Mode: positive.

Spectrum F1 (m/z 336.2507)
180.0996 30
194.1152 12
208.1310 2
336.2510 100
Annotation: Composition C18H35NNaO3+; not identified further. This ion alone may not settle the call. (p = 0.94). RT = 5.7 min.
Peak assignments: m/z 180.0996 C8H15NNaO2+ | m/z 194.1152 C9H17NNaO2+ | m/z 208.1310 C10H19NNaO2+ | m/z 336.2510 precursor

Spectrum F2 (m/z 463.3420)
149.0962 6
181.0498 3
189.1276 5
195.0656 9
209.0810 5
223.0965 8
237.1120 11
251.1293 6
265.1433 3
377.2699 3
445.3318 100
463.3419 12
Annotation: Composition C28H47O5+; not identified further. (p = 0.96). RT = 5.8 min.
Peak assignments: m/z 149.0962 C10H13O+ | m/z 189.1276 C13H17O+ | m/z 195.0656 C10H11O4+ | m/z 209.0810 C11H13O4+ | m/z 223.0965 C12H15O4+ | m/z 237.1120 C13H17O4+ | m/z 251.1293 C14H19O4+ | m/z 445.3318 C28H45O4+ | m/z 463.3419 precursor

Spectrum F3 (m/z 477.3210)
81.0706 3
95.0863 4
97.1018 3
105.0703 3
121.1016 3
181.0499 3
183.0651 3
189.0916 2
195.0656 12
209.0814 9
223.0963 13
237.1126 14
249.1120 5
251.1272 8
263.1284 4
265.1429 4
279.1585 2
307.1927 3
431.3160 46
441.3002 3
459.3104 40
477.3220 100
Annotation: Composition C28H45O6+; not identified further. (p = 0.95). RT = 5.8 min.
Peak assignments: m/z 81.0706 C6H9+ | m/z 95.0863 C7H11+ | m/z 97.1018 C7H13+ | m/z 105.0703 C8H9+ | m/z 181.0499 C9H9O4+ | m/z 183.0651 C9H11O4+ | m/z 189.0916 C12H13O2+ | m/z 195.0656 C10H11O4+ | m/z 209.0814 C11H13O4+ | m/z 223.0963 C12H15O4+ | m/z 237.1126 C13H17O4+ | m/z 249.1120 C14H17O4+ | m/z 263.1284 C15H19O4+ | m/z 431.3160 C27H43O4+ | m/z 441.3002 C28H41O4+ | m/z 459.3104 C28H43O5+ | m/z 477.3220 precursor

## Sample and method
Organism or sample type: Mus musculus
MS platform: Q Exactive
Study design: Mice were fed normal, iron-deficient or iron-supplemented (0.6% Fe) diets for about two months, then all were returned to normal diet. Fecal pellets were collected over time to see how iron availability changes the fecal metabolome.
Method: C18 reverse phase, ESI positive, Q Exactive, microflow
Extract: methanol-water (4:1)
Material: feces
Study: 09182020 Mouse diet study microflow
